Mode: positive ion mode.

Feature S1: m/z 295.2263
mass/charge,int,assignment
67.0545,0.29,C5H7+
69.0702,0.13,C5H9+
81.0699,0.34,C6H9+
83.0856,0.27,C6H11+
90.9769,0.10,
91.0544,0.11,C7H7+
93.0699,0.13,C7H9+
95.0854,0.15,C7H11+
107.0853,0.23,C8H11+
109.1012,0.14,C8H13+
119.0858,0.12,C9H11+
121.1012,0.60,C9H13+
133.1012,0.35,C10H13+
135.1167,0.35,C10H15+
137.0961,0.10,C9H13O+
147.1168,0.16,C11H15+
151.1118,0.12,C10H15O+
161.1328,0.09,C12H17+
249.2215,0.12,C17H29O+ loss of CH2O2
259.2062,0.15,C18H27O+ loss of 2 H2O
277.2161,1.00,C18H29O2+ loss of H2O
295.2253,0.48,C18H31O3+ (precursor)
Result: Ion formula C18H31O3+; adduct and structure open. Retention 6.2 min.

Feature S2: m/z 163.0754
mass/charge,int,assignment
72.9374,0.06,
90.9477,0.04,
100.0242,0.09,
105.0334,1.00,C7H5O+ loss of C3H6O
113.9636,0.21,
131.9738,0.12,
140.9726,0.03,
163.0755,0.23,C10H11O2+ (precursor)
Result: Ion formula C10H11O2+; adduct and structure open. Retention 6.5 min.
Structure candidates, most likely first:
Benzoylacetone, CC(=O)CC(=O)c1ccccc1 as [M+H]+, p=30%
Allyl benzoate, C=CCOC(=O)c1ccccc1 as [M+H]+, p=6%
2-hydroxypropyl benzoate, CC(O)COC(=O)c1ccccc1 as [M+H-H2O]+, p=5%
3-hydroxypropyl benzoate, O=C(OCCCO)c1ccccc1 as [M+H-H2O]+, p=3%
none of these, p=56%

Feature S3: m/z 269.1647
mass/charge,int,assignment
80.9482,0.04,
120.0443,0.80,C7H6NO+
148.0757,1.00,C9H10NO+ (*C(=O)N(CC)c1ccccc1)
176.9133,0.03,
269.1639,0.15,C17H21N2O+ (precursor)
Result: Best structure, with high confidence: 1,3-diethyldiphenylurea, CCN(C(=O)N(CC)c1ccccc1)c1ccccc1 (C17H20N2O, [M+H]+). Likely class: Benzene and substituted derivatives. Retention 5.9 min.
Structure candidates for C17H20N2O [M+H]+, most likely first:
1,3-diethyldiphenylurea, CCN(C(=O)N(CC)c1ccccc1)c1ccccc1, p=94%
none of these, p=6%

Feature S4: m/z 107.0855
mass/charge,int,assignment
65.0389,0.12,C5H5+ loss of C3H6
67.0545,0.04,
79.0545,0.15,C6H7+ loss of C2H4
85.0068,0.09,
91.0542,0.97,C7H7+ loss of CH4
105.0700,0.44,
107.0855,1.00,C8H11+ (precursor)
Result: Ion formula C8H11+; adduct and structure open. Retention 5.6 min.

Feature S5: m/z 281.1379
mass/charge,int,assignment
57.0339,0.18,C3H5O+
61.0288,0.13,C2H5O2+
69.0338,0.39,C4H5O+
81.0335,0.06,C5H5O+
83.0491,0.16,C5H7O+
85.0286,0.13,C4H5O2+
91.0391,0.11,C3H7O3+
99.0441,0.03,
107.0854,0.57,C8H11+
111.0439,0.10,C6H7O2+
119.0856,0.08,C9H11+
129.0547,0.11,C6H9O3+
135.0803,1.00,C9H11O+
147.0650,0.05,C6H11O4+
Result: Ion formula C15H21O5+; adduct and structure open. Retention 5.6 min.
Structure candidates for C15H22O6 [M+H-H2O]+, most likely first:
Cc1ccc(C2OC(CO)C(O)C(C(O)CO)O2)cc1C, p=27%
Cc1ccc(C2OCC(O)C(C(O)C(O)CO)O2)cc1C, p=9%
Cc1ccc(C2OCC(O)C(C(O)C(O)CO)O2)c(C)c1, p=7%
none of these, p=57%

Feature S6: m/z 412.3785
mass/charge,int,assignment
62.0603,0.17,C2H8NO+
69.0337,0.04,C4H5O+
81.0696,0.04,C6H9+
83.0855,0.04,C6H11+
84.0812,0.04,C5H10N+
85.0648,0.07,C5H9O+
102.0914,0.23,C5H12NO+
123.1168,0.07,C9H15+
255.2312,0.57,C16H31O2+
256.2349,0.05,
272.2579,0.17,C16H34NO2+
312.2889,0.85,C19H38NO2+
412.3782,1.00,C25H50NO3+ (precursor)
Result: C25H50NO3+; most likely C25H49NO3 as [M+H]+. No structure assigned. Likely class: Fatty Acyls. Retention 6.4 min.
Structure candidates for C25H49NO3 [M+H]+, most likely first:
CCCCCCCCCCCCCC(=O)OCCN1C(C)(C)CC(O)CC1(C)C (in silico), p=18%
none of these, p=82%

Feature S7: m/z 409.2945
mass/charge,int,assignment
61.0289,0.07,C2H5O2+
69.0338,1.00,C4H5O+
85.0285,0.12,C4H5O2+
129.0543,0.34,C6H9O3+
263.2386,0.08,
Result: C24H41O5+; most likely C24H40O5 as [M+H]+. No structure assigned. Retention 5.9 min.
Structure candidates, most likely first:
CCCCCC=CCC=CCCCCCCCC(=O)OC1COC2C(O)COC12 as [M+H]+, p=42%
CCCCCCC(O)CC=CCCCCCCCC(=O)OC1COC2C(O)COC12 as [M+H-H2O]+, p=4%
CCCCCC=CCC=CCCCCCCCC(=O)OCC(O)C1OCC(O)C1O as [M+H-H2O]+, p=3%
none of these, p=51%

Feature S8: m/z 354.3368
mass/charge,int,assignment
55.0548,0.14,C4H7+
57.0703,0.54,C4H9+
67.0544,0.15,C5H7+
69.0702,0.76,C5H9+
71.0858,0.63,C5H11+
81.0700,0.56,C6H9+
83.0855,0.71,C6H11+
85.1012,0.13,C6H13+
93.0700,0.10,C7H9+
95.0857,0.49,C7H11+
97.1012,1.00,C7H13+
107.0856,0.09,C8H11+
109.1012,0.33,C8H13+
111.1166,0.42,C8H15+
121.1011,0.10,C9H13+
123.1166,0.11,C9H15+
133.1009,0.09,C10H13+
135.1168,0.10,C10H15+
161.1329,0.08,C12H17+
163.1477,0.08,C12H19+
319.2984,0.11,C22H39O+ loss of H2O + NH3
354.3330,0.10,C22H44NO2+ (precursor)
Result: Ion formula C22H44NO2+; adduct and structure open. Retention 6.6 min.

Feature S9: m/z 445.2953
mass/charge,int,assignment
67.0544,0.03,
81.0701,0.04,C6H9+
95.0852,0.04,C7H11+
99.0439,0.04,C5H7O2+
107.0854,0.10,C8H11+
109.1009,0.06,C8H13+
121.1009,0.19,C9H13+
127.0387,0.03,
131.0854,0.04,
133.1010,0.10,C10H13+
145.1013,0.06,C11H13+
147.1169,0.10,C11H15+
157.1013,0.34,C12H13+
159.1165,0.14,C12H15+
171.1167,0.05,C13H15+
175.1123,0.09,C12H15O+
197.1328,0.05,C15H17+
211.1477,0.04,
253.1951,0.80,C19H25+
271.1776,0.05,
271.2055,1.00,C19H27O+
272.2082,0.10,
Result: Ion formula C27H41O5+; adduct and structure open. Likely class: Steroids and steroid derivatives. Retention 6.1 min.

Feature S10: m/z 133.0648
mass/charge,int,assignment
53.0390,0.03,
79.0544,0.29,C6H7+ loss of C3H2O
89.0021,0.08,
91.0543,0.09,C7H7+ loss of C2H2O
92.9002,0.03,
98.0074,0.06,
103.0542,0.09,C8H7+ loss of CH2O
105.0699,0.79,C8H9+ loss of CO
123.0803,0.24,
133.0649,1.00,C9H9O+ (precursor)
Result: Ion formula C9H9O+; adduct and structure open. Likely class: Benzene and substituted derivatives. Retention 6.3 min.

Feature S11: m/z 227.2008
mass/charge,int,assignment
55.0548,0.06,C4H7+
67.0546,0.23,C5H7+
69.0702,0.16,C5H9+
71.0495,0.13,C4H7O+
79.0543,0.04,C6H7+
81.0700,0.33,C6H9+
83.0858,0.22,C6H11+
85.0645,0.03,C5H9O+
90.9767,0.05,
93.0698,0.14,C7H9+
95.0855,0.64,C7H11+
97.1010,0.14,C7H13+
101.9789,0.03,
107.0854,0.13,C8H11+
109.1011,0.50,C8H13+
121.1013,0.19,C9H13+
123.1166,0.04,C9H15+
135.1167,0.26,
149.1327,0.07,C11H17+ loss of C3H10O2
191.1796,0.06,C14H23+ loss of 2 H2O
227.2006,1.00,C14H27O2+ (precursor)
Result: C14H27O2+; most likely C14H26O2 as [M+H]+. No structure assigned. Retention 5.8 min.
Structure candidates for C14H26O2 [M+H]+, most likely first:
oxacyclopentadecan-8-one, O=C1CCCCCCCOCCCCCC1, p=6%
14-hydroxytetradec-9-en-2-one, CC(=O)CCCCCCC=CCCCCO, p=5%
tetradeca-5,9-diene-1,14-diol, OCCCCC=CCCC=CCCCCO, p=4%
none of these, p=85%

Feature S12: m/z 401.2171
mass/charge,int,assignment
55.0548,0.28,C4H7+
83.0492,0.10,C5H7O+
101.0597,0.47,C5H9O2+
111.0440,0.81,C6H7O2+
129.0546,1.00,C6H9O3+
147.0652,0.60,C6H11O4+
183.1015,0.34,C10H15O3+
201.1121,0.92,C10H17O4+
202.1162,0.06,
255.1592,0.03,
Result: Ion formula C20H33O8+; adduct and structure open. Retention 5.4 min.

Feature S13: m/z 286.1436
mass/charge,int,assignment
69.0701,0.03,
112.0757,0.06,C6H10NO+ (*C(=O)N1CCCCC1)
115.0540,0.04,C9H7+
135.0440,0.17,C8H7O2+
143.0488,0.05,C10H7O+
171.0441,0.07,C11H7O2+
173.0593,0.05,C11H9O2+ (*C=CC=Cc1ccc2c(c1)OCO2)
201.0545,1.00,C12H9O3+ (*C(=O)C=CC=Cc1ccc2c(c1)OCO2)
202.0582,0.05,
286.1433,0.51,C17H20NO3+ (precursor)
Result: Neutral formula C17H19NO3 ([M+H]+); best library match Piperine, SMILES O=C(C=CC=Cc1ccc2c(c1)OCO2)N1CCCCC1. Class: Alkaloids and derivatives. Retention 5.3 min.

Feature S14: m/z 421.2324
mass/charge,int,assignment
141.0881,0.01,
146.9816,0.47,C2H5NaO4P+
203.0439,0.08,C6H13NaO4P+
221.0549,0.14,C6H15NaO5P+
321.1435,0.31,C12H27NaO6P+
421.2317,1.00,C18H39NaO7P+ (precursor)
Result: C18H39NaO7P+; most likely C18H39O7P as [M+Na]+. No structure assigned. Likely class: Organic phosphoric acids and derivatives. Retention 6.5 min.
Structure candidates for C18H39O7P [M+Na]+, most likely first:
Tri(butoxyethyl)phosphate, CCCCOCCOP(=O)(OCCOCCCC)OCCOCCCC, p=17%
none of these, p=83%

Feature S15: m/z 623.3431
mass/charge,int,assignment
99.0440,0.04,
121.1011,0.03,
141.0184,0.04,C6H5O4+
145.1011,0.10,C11H13+
147.1166,0.13,C11H15+
159.1172,0.16,C12H15+
161.1322,0.05,C12H17+
173.1323,0.09,C13H17+
255.2106,1.00,C19H27+
256.2137,0.06,
273.2213,0.31,C19H29O+
411.2889,0.04,C27H39O3+
449.2503,0.09,
Result: C33H51O11+; most likely C33H50O11 as [M+H]+. No structure assigned. Likely class: Steroids and steroid derivatives. Retention 5.4 min.
Structure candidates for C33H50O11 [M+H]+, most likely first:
CC1C2C(CC3C4CCC5CC(OC6OC(C(=O)O)C(O)C(O)C6O)CCC5(C)C4CCC32C)OC12CCC(C(=O)O)CO2 (in silico), p=14%
none of these, p=86%

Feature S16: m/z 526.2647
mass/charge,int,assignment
141.0181,0.39,C6H5O4+
191.1068,0.45,C12H15O2+
199.1532,0.07,
205.1225,0.65,C13H17O2+
245.1534,0.14,C16H21O2+
245.8501,0.07,
287.2007,1.00,C19H27O2+
463.2339,0.35,C25H35O8+ loss of CH5NO2
Result: C26H40NO10+; most likely C26H36O10 as [M+NH4]+. No structure assigned. Retention 5.2 min.

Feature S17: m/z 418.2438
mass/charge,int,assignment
55.0547,0.15,C4H7+
101.0596,0.21,C5H9O2+
111.0440,0.39,C6H7O2+
129.0546,0.67,C6H9O3+
130.0576,0.03,
147.0652,0.38,C6H11O4+
183.1015,0.32,C10H15O3+
201.1120,1.00,C10H17O4+
329.1593,0.05,C16H25O7+ loss of C4H11NO
401.2139,0.15,
Result: Ion formula C20H36NO8+; adduct and structure open. Retention 5.4 min.

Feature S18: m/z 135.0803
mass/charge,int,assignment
79.0544,0.04,
91.0541,0.11,C7H7+ loss of C2H4O
105.0700,0.12,C8H9+ loss of CH2O
107.0855,1.00,C8H11+ loss of CO
108.0888,0.04,
109.0648,0.05,C7H9O+ loss of C2H2
135.0803,0.09,C9H11O+ (precursor)
Result: Ion formula C9H11O+; adduct and structure open. Likely class: Benzene and substituted derivatives. Retention 5.5 min.

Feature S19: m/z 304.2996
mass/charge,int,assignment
58.0656,0.20,C3H8N+
91.0542,0.56,C7H7+
204.1414,0.02,
212.2373,0.30,C14H30N+ loss of C7H8
304.2993,1.00,C21H38N+ (precursor)
Result: [M]+ of C21H38N: Benzododecinium, CCCCCCCCCCCC[N+](C)(C)Cc1ccccc1, or an isomer much like it. Likely class: Benzene and substituted derivatives. Retention 6.2 min.
Structure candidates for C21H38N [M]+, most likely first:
Benzododecinium, CCCCCCCCCCCC[N+](C)(C)Cc1ccccc1, p=97%
none of these, p=3%

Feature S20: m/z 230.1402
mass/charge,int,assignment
52.0786,0.02,
62.9207,0.02,
91.9885,0.02,
124.0871,0.12,C6H10N3+
124.1485,0.03,
148.0870,0.16,C8H10N3+ loss of C4H6N2
149.0811,0.03,C7H9N4+ loss of C5H7N
189.1133,0.03,C10H13N4+ loss of C2H3N
230.1399,1.00,C12H16N5+ (precursor)
Result: Ion formula C12H16N5+; adduct and structure open. Likely class: Diazines. Retention 6.2 min.

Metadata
Organism: Homo sapiens
Acquired on: Q Exactive
Study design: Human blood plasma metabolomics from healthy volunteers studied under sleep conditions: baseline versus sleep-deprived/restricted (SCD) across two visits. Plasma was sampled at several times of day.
Method: C18 positive mode Q Exactive
Time: Visit2
Clinical group: sleep deprivation
Sampling clock time: 5:20
Extract: methanol-water (4:1)
Material: blood plasma
Study: ONR Primary - Human-Plasma
